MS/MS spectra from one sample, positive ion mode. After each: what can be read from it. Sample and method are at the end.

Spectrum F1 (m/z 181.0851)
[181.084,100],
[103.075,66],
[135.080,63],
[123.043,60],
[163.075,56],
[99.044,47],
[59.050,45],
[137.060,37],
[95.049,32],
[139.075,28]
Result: Unassigned. It comes off at 0.8 min.

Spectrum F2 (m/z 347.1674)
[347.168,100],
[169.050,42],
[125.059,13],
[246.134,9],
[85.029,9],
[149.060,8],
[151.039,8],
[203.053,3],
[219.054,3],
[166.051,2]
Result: No annotation. It comes off at 0.7 min.

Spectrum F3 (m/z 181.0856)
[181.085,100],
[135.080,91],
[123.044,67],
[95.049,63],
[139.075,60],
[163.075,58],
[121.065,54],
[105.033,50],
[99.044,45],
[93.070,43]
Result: The ion is C10H13O3+. It comes off at 0.6 min.
Peak formulas, by exact mass: 93.070 = C7H9+ loss of C3H4O3 | 95.049 = C6H7O+ loss of C4H6O2 | 99.044 = C5H7O2+ loss of C5H6O | 105.033 = C7H5O+ loss of C3H8O2 | 121.065 = C8H9O+ loss of C2H4O2 | 123.044 = C7H7O2+ loss of C3H6O | 135.080 = C9H11O+ loss of CH2O2 | 139.075 = C8H11O2+ loss of C2H2O | 163.075 = C10H11O2+ loss of H2O | 181.085 = precursor

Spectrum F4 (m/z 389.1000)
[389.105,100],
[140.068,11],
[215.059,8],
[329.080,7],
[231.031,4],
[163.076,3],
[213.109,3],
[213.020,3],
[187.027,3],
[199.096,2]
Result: No annotation. It comes off at 0.8 min.

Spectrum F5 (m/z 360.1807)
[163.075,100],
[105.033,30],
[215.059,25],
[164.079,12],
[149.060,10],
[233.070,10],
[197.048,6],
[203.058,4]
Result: The ion is C20H26NO5+. Likely class: Benzene and substituted derivatives. It comes off at 0.8 min.
Peak formulas, by exact mass: 105.033 = C7H5O+ | 149.060 = C9H9O2+ | 163.075 = C10H11O2+ loss of C10H15NO3 | 215.059 = C12H9NO3+•

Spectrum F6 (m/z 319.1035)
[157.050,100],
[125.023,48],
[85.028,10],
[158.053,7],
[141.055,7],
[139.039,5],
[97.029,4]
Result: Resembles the [M+H]+ spectrum of 2-(3-hydroxy-5-methoxyphenoxy)-6-(hydroxymethyl)oxane-3,4,5-triol (COc1cc(O)cc(OC2OC(CO)C(O)C(O)C2O)c1, m/z 303.1074); the precursor differs by +O. That gives C13H18O9 ([M+H]+). Reads as an extra oxygen (hydroxylated or oxidized form). The scaffold is a hypothesis. It comes off at 0.6 min.
Peak formulas, by exact mass: 85.028 = C4H5O2+ | 97.029 = C5H5O2+ | 125.023 = C6H5O3+ loss of C7H14O6 | 139.039 = C7H7O3+ loss of C6H12O6 | 141.055 = C7H9O3+ loss of C6H10O6 | 157.050 = C7H9O4+ loss of C6H10O5

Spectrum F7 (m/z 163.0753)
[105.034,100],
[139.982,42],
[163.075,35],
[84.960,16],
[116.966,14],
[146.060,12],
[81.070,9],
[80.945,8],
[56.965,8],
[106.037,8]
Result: The ion is C10H11O2+. It comes off at 0.6 min.
Peak formulas, by exact mass: 81.070 = C6H9+ loss of C4H2O2 | 105.034 = C7H5O+ loss of C3H6O | 163.075 = precursor
Chance of each structure: Benzoylacetone, CC(=O)CC(=O)c1ccccc1 as [M+H]+ (0.30) | 2-hydroxypropyl benzoate, CC(O)COC(=O)c1ccccc1 as [M+H-H2O]+ (0.04) | not listed (0.66)

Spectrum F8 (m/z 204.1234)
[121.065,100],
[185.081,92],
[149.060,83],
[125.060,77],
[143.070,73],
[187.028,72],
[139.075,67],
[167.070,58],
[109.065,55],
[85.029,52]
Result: The ion is C9H18NO4+. It comes off at 0.7 min.
Peak formulas, by exact mass: 85.029 = C4H5O2+ loss of C5H13NO2 | 109.065 = C7H9O+ loss of C2H9NO3 | 121.065 = C8H9O+ loss of CH9NO3 | 125.060 = C7H9O2+ loss of C2H9NO2 | 139.075 = C8H11O2+ loss of CH7NO2 | 143.070 = C7H11O3+ loss of C2H7NO

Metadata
Sample origin: Homo sapiens
Instrument: Q Exactive
Study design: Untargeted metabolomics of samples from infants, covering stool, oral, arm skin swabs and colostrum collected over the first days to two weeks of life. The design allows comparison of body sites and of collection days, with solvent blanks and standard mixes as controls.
Sample: extract: ethanol-water (9:1); material: arm skin swab; time: day 1; method: C18 reverse phase, positive ESI, Q Exactive
Keywords: SEED, untargeted metabolomics, fecal
MassIVE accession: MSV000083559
